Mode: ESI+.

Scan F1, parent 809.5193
> 405.262 (rel. 100) (C24H37O5+)
> 406.265 (rel. 33)
> 369.242 (rel. 25) (C24H33O3+)
> 370.244 (rel. 9)
> 333.226 (rel. 7) (C17H33O6+)
> 351.238 (rel. 6) (C17H35O7+)
> 387.263 (rel. 4)
> 485.117 (rel. 4)
> 253.156 (rel. 4)
> 807.440 (rel. 4)
> 209.131 (rel. 4)
> 183.111 (rel. 3)
> 269.187 (rel. 3)
> 437.170 (rel. 3)
> 169.099 (rel. 3)
> 97.061 (rel. 3)
> 305.154 (rel. 3)
> 241.162 (rel. 3)
Result: The ion is C48H73O10+. Likely class: Steroids and steroid derivatives. (p = 0.94). Elutes at 254 s.

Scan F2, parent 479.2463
> 479.248 (rel. 100) (C20H40NaO11+ (precursor))
> 133.085 (rel. 99) (C6H13O3+)
> 89.058 (rel. 95) (C4H9O2+)
> 177.111 (rel. 46) (C8H17O4+)
> 221.135 (rel. 22)
> 166.092 (rel. 17)
> 243.149 (rel. 16)
> 199.124 (rel. 15)
> 188.102 (rel. 11)
> 472.285 (rel. 10)
> 155.098 (rel. 9)
> 472.794 (rel. 9)
> 265.163 (rel. 8) (C12H25O6+)
> 87.042 (rel. 8) (C4H7O2+)
> 103.036 (rel. 8)
> 210.117 (rel. 7)
> 144.076 (rel. 7)
> 124.080 (rel. 7)
Result: The ion is C20H40NaO11+. This ion alone may not settle the call. (p = 0.92). Elutes at 204 s.

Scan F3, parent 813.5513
> 407.278 (rel. 100) (C24H39O5+)
> 353.247 (rel. 78) (C24H33O2+)
> 389.269 (rel. 49) (C24H37O4+)
> 371.257 (rel. 31) (C24H35O3+)
> 408.281 (rel. 29)
> 354.249 (rel. 20)
> 335.237 (rel. 16) (C24H31O+)
> 307.240 (rel. 16) (C23H31+)
> 390.272 (rel. 12)
> 243.137 (rel. 11) (C16H19O2+)
> 372.261 (rel. 8)
> 813.549 (rel. 7) (C48H77O10+ (precursor))
> 213.163 (rel. 6) (C16H21+)
> 245.152 (rel. 5) (C16H21O2+)
> 271.168 (rel. 5) (C18H23O2+)
> 409.284 (rel. 4)
> 308.245 (rel. 4)
> 355.254 (rel. 3)
Result: The ion is C48H77O10+. Likely class: Steroids and steroid derivatives. (p = 1.00). Elutes at 263 s.

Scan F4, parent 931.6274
> 412.284 (rel. 100) (C26H38NO3+)
> 466.317 (rel. 58)
> 430.295 (rel. 43)
> 413.290 (rel. 28)
> 337.252 (rel. 27) (C24H33O+)
> 931.626 (rel. 21) (C52H87N2O12+ (precursor))
> 467.316 (rel. 19)
> 448.303 (rel. 15) (C26H42NO5+)
> 431.295 (rel. 10)
> 227.141 (rel. 8) (C16H19O+)
> 199.146 (rel. 7) (C15H19+)
> 209.130 (rel. 7) (C16H17+)
> 319.240 (rel. 6) (C24H31+)
> 227.179 (rel. 6) (C17H23+)
> 320.247 (rel. 5)
> 468.330 (rel. 5) (C26H46NO6+)
> 213.164 (rel. 4) (C16H21+)
> 255.176 (rel. 4)
Result: The ion is C52H87N2O12+. Likely class: Steroids and steroid derivatives. (p = 1.00). Elutes at 255 s.

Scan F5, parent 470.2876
> 470.288 (rel. 100) (C26H41NNaO5+ (precursor))
> 357.275 (rel. 80)
> 429.259 (rel. 24)
> 468.283 (rel. 21)
> 195.138 (rel. 15) (C12H19O2+)
> 81.020 (rel. 12)
> 275.194 (rel. 12)
> 454.291 (rel. 11)
> 161.132 (rel. 10) (C12H17+)
> 272.216 (rel. 10)
> 456.339 (rel. 10)
> 99.025 (rel. 9)
> 188.062 (rel. 9)
> 414.300 (rel. 8)
> 108.092 (rel. 8)
> 229.200 (rel. 8)
> 137.088 (rel. 8)
> 408.239 (rel. 8)
Result: The ion is C26H41NNaO5+. This ion alone may not settle the call. (p = 0.93). Elutes at 268 s.

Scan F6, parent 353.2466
> 353.247 (rel. 100) (C24H33O2+ (precursor))
> 271.169 (rel. 35) (C18H23O2+)
> 245.154 (rel. 32) (C16H21O2+)
> 335.236 (rel. 27) (C24H31O+)
> 235.146 (rel. 21) (C18H19+)
> 253.158 (rel. 17) (C18H21O+)
> 143.085 (rel. 17) (C11H11+)
> 297.182 (rel. 16) (C20H25O2+)
> 169.100 (rel. 16) (C13H13+)
> 183.115 (rel. 15) (C14H15+)
> 225.163 (rel. 15) (C17H21+)
> 196.124 (rel. 11)
> 157.099 (rel. 11)
> 145.099 (rel. 10) (C11H13+)
> 209.130 (rel. 10) (C16H17+)
> 171.115 (rel. 10) (C13H15+)
> 317.222 (rel. 10)
> 170.107 (rel. 10)
Result: The ion is C24H33O2+. May be an in-source fragment. (p = 1.00). Elutes at 260 s.

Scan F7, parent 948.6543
> 412.284 (rel. 100) (C26H38NO3+)
> 466.316 (rel. 91)
> 430.296 (rel. 66)
> 488.298 (rel. 61)
> 337.251 (rel. 32) (C24H33O+)
> 467.317 (rel. 31)
> 431.296 (rel. 29) (C23H43O7+)
> 931.626 (rel. 29) (C52H87N2O12+)
> 448.303 (rel. 28) (C26H42NO5+)
> 413.287 (rel. 26)
> 483.343 (rel. 24)
> 932.633 (rel. 21)
> 319.239 (rel. 18) (C24H31+)
> 948.658 (rel. 14) (C52H90N3O12+ (precursor))
> 933.632 (rel. 11)
> 489.304 (rel. 10)
> 449.313 (rel. 10) (C29H41N2O2+)
> 504.266 (rel. 9)
Result: The ion is C52H90N3O12+. Likely class: Steroids and steroid derivatives. This ion alone may not settle the call. (p = 0.93). Elutes at 255 s.

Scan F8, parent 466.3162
> 412.283 (rel. 100) (C26H38NO3+)
> 430.296 (rel. 55) (C26H40NO4+)
> 337.252 (rel. 37) (C24H33O+)
> 413.286 (rel. 32)
> 227.143 (rel. 20) (C16H19O+)
> 338.253 (rel. 20) (C16H36NO6+)
> 448.304 (rel. 19) (C26H42NO5+)
> 466.311 (rel. 17) (C26H44NO6+ (precursor))
> 133.098 (rel. 15)
> 449.305 (rel. 14)
> 89.058 (rel. 14)
> 209.135 (rel. 14)
> 145.097 (rel. 13)
> 229.158 (rel. 13) (C16H21O+)
> 159.112 (rel. 12)
> 173.133 (rel. 12) (C13H17+)
> 319.246 (rel. 12) (C17H35O5+)
> 187.114 (rel. 12)
Result: glycocholic acid, CC(CCC(=O)NCC(=O)O)C1CCC2C3C(O)CC4CC(O)CCC4(C)C3CC(O)C12C or a close isomer (C26H43NO6, [M+H]+). Likely class: Steroids and steroid derivatives. (p = 0.96). Elutes at 234 s.
Candidates for C26H43NO6 [M+H]+, with the chance of each: glycocholic acid, CC(CCC(=O)NCC(=O)O)C1CCC2C3C(O)CC4CC(O)CCC4(C)C3CC(O)C12C (0.48); CC(CCC(=O)NCC(=O)O)C1CCC2C3(O)CCC4CC(O)CCC4(C)C3CC(O)C12C (0.07); glycohyocholic acid, CC(CCC(=O)NCC(=O)O)C1CCC2C3C(O)C(O)C4CC(O)CCC4(C)C3CCC12C (0.05); not listed (0.40)

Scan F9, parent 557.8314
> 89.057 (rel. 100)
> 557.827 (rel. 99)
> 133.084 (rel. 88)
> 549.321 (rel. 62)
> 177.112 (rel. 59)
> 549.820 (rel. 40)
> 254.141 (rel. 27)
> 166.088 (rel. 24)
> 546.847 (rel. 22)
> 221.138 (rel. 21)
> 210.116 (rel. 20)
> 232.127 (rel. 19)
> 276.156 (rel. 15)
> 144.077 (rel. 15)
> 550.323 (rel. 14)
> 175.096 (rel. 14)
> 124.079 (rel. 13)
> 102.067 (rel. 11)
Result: No annotation. Elutes at 212 s.

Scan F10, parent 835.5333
> 429.261 (rel. 100)
> 430.264 (rel. 24)
> 835.532 (rel. 12) (C48H76NaO10+ (precursor))
> 629.391 (rel. 7)
> 629.888 (rel. 6)
> 407.277 (rel. 5)
> 353.250 (rel. 5) (C17H37O7+)
> 427.245 (rel. 4)
> 630.398 (rel. 4)
> 408.283 (rel. 4)
> 431.267 (rel. 4)
> 354.251 (rel. 4)
> 371.258 (rel. 2)
> 447.270 (rel. 2)
> 372.259 (rel. 2)
> 389.266 (rel. 2)
Result: The ion is C48H76NaO10+. Likely class: Steroids and steroid derivatives. (p = 1.00). Elutes at 263 s.

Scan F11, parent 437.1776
> 437.174 (rel. 100) (C20H30NaO9+ (precursor))
> 377.153 (rel. 52) (C18H26NaO7+)
> 175.109 (rel. 30) (C10H16NaO+)
> 235.131 (rel. 26)
> 317.132 (rel. 15)
> 236.133 (rel. 11)
> 133.100 (rel. 7) (C10H13+)
> 145.102 (rel. 7)
> 251.181 (rel. 7)
> 378.155 (rel. 7)
> 371.117 (rel. 6)
> 287.144 (rel. 6) (C12H24NaO6+)
> 91.053 (rel. 5) (C7H7+)
> 142.077 (rel. 5)
> 276.160 (rel. 5)
> 395.256 (rel. 5)
> 215.964 (rel. 4)
> 255.234 (rel. 4)
Result: The ion is C20H30NaO9+. (p = 0.91). Elutes at 255 s.

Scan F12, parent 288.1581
> 288.159 (rel. 100) (C17H22NO3+ (precursor))
> 203.069 (rel. 45) (C12H11O3+)
> 137.058 (rel. 12) (C8H9O2+)
> 204.073 (rel. 5)
> 171.043 (rel. 4) (C11H7O2+)
> 112.077 (rel. 3)
> 143.048 (rel. 3) (C10H7O+)
> 115.052 (rel. 3)
> 160.050 (rel. 3)
> 161.059 (rel. 3) (C10H9O2+)
> 175.074 (rel. 2) (C11H11O2+)
> 188.048 (rel. 2)
> 213.149 (rel. 1)
> 189.053 (rel. 1)
> 86.096 (rel. 1)
> 153.124 (rel. 1)
> 132.056 (rel. 1)
> 138.061 (rel. 1)
Result: The ion is C17H22NO3+. Likely class: Phenols. (p = 1.00). Elutes at 259 s.

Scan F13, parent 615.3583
> 89.058 (rel. 100) (C4H9O2+)
> 133.084 (rel. 93) (C6H13O3+)
> 177.111 (rel. 39) (C8H17O4+)
> 188.103 (rel. 27)
> 166.089 (rel. 26)
> 254.141 (rel. 24)
> 265.164 (rel. 22) (C12H25O6+)
> 611.829 (rel. 20)
> 210.116 (rel. 20)
> 221.137 (rel. 19) (C10H21O5+)
> 144.076 (rel. 16)
> 615.362 (rel. 15) (C28H55O14+ (precursor))
> 612.331 (rel. 13)
> 232.130 (rel. 13)
> 612.879 (rel. 12)
> 102.065 (rel. 12)
> 87.042 (rel. 12)
> 276.152 (rel. 12)
Result: The ion is C28H55O14+. This ion alone may not settle the call. (p = 0.91). Elutes at 218 s.

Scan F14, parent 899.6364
> 414.300 (rel. 100) (C26H40NO3+)
> 432.308 (rel. 49) (C26H42NO4+)
> 450.318 (rel. 35) (C26H44NO5+)
> 415.300 (rel. 30)
> 433.315 (rel. 19) (C23H45O7+)
> 489.318 (rel. 12)
> 451.330 (rel. 8) (C29H43N2O2+)
> 321.254 (rel. 7)
> 163.110 (rel. 6)
> 215.179 (rel. 6) (C16H23+)
> 239.140 (rel. 6) (C17H19O+)
> 545.204 (rel. 6)
> 254.205 (rel. 6)
> 390.232 (rel. 5)
> 431.265 (rel. 5)
> 339.268 (rel. 5) (C24H35O+)
> 439.311 (rel. 5)
> 266.180 (rel. 5)
Result: The ion is C52H87N2O10+. Likely class: Steroids and steroid derivatives. (p = 1.00). Elutes at 285 s.

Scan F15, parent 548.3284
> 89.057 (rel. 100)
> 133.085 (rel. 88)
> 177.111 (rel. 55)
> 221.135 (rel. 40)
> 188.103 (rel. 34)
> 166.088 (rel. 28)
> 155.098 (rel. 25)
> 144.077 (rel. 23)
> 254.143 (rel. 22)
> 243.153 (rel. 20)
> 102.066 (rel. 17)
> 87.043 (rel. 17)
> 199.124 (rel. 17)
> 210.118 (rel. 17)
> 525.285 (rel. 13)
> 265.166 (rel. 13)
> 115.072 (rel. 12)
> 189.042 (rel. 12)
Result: No annotation. Elutes at 231 s.

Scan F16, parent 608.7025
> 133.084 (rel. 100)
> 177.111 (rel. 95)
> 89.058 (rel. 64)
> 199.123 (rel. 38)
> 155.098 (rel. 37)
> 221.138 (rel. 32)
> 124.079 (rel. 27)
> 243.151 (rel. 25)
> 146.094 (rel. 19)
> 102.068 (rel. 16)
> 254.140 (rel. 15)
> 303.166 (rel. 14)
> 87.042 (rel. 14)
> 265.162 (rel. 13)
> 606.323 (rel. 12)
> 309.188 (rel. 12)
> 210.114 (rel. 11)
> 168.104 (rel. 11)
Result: No confident match or formula. Elutes at 236 s.

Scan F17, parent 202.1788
> 174.184 (rel. 100) (C10H24NO+)
> 202.178 (rel. 97) (C11H24NO2+ (precursor))
> 184.169 (rel. 42) (C11H22NO+)
> 99.978 (rel. 11)
> 174.143 (rel. 8)
> 160.020 (rel. 7)
> 123.117 (rel. 7) (C9H15+)
> 180.083 (rel. 7)
> 175.183 (rel. 6)
> 173.027 (rel. 6)
> 174.983 (rel. 5)
> 143.105 (rel. 5) (C8H15O2+)
> 161.118 (rel. 5)
Result: Likely formula C11H23NO2 ([M+H]+, ion C11H24NO2+). (p = 0.93). Elutes at 265 s.
Candidates for C11H23NO2 [M+H]+, with the chance of each: CCCCCCCCN(C=O)CCO (in silico) (0.18); not listed (0.82)

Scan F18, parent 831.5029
> 427.245 (rel. 100)
> 428.250 (rel. 25)
> 831.510 (rel. 12)
> 429.258 (rel. 8)
> 406.266 (rel. 6)
> 405.263 (rel. 6) (C24H37O5+)
> 387.250 (rel. 5)
> 351.228 (rel. 4)
> 369.242 (rel. 4)
> 422.290 (rel. 4)
> 353.249 (rel. 3)
> 370.241 (rel. 3)
> 389.267 (rel. 3)
> 407.273 (rel. 3)
> 323.235 (rel. 2)
> 371.252 (rel. 2)
> 388.259 (rel. 2)
> 445.250 (rel. 2)
Result: The ion is C48H72NaO10+. Likely class: Steroids and steroid derivatives. (p = 0.91). Elutes at 248 s.

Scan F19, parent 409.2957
> 355.263 (rel. 100) (C24H35O2+)
> 373.274 (rel. 81) (C24H37O3+)
> 159.112 (rel. 33)
> 356.270 (rel. 31)
> 353.247 (rel. 19)
> 119.088 (rel. 17)
> 337.250 (rel. 17) (C24H33O+)
> 201.167 (rel. 15)
> 145.100 (rel. 13) (C11H13+)
> 211.150 (rel. 13)
> 147.114 (rel. 12)
> 135.113 (rel. 12)
> 373.233 (rel. 12)
> 241.194 (rel. 11)
> 260.174 (rel. 11)
> 389.272 (rel. 11)
> 195.138 (rel. 10) (C12H19O2+)
> 143.087 (rel. 9)
Result: The ion is C24H41O5+. (p = 1.00). Elutes at 273 s.
Candidates for C24H40O5 [M+H]+, with the chance of each: Muricholic acid, CC(CCC(=O)O)C1CCC2C3C(O)C(O)C4CC(O)CCC4(C)C3CCC12C (0.07); 1,3,12-Trihydroxycholan-24-oic acid, CC(CCC(=O)O)C1CCC2C3CCC4CC(O)CC(O)C4(C)C3CC(O)C12C (0.03); not listed (0.90)

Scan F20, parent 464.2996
> 446.289 (rel. 100) (C26H40NO5+)
> 428.277 (rel. 63) (C26H38NO4+)
> 335.236 (rel. 49) (C24H31O+)
> 410.266 (rel. 46) (C26H36NO3+)
> 447.292 (rel. 27)
> 353.247 (rel. 21) (C24H33O2+)
> 336.243 (rel. 20)
> 209.130 (rel. 19)
> 133.083 (rel. 18)
> 411.277 (rel. 17)
> 429.282 (rel. 16)
> 89.058 (rel. 13)
> 227.140 (rel. 13)
> 464.303 (rel. 12) (C26H42NO6+ (precursor))
> 253.157 (rel. 9) (C18H21O+)
> 318.227 (rel. 9) (C16H32NO5+)
> 183.114 (rel. 9)
> 235.146 (rel. 9) (C18H19+)
Result: The ion is C26H42NO6+. Likely class: Steroids and steroid derivatives. (p = 1.00). Elutes at 238 s.

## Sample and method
Species: Homo sapiens
Acquired on: maXis impact HD
Method: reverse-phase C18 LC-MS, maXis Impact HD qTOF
Material: stool (fecal swab)
Extract: 90% ethanol-water
Project: American Gut Phase 1 - Metabolomics
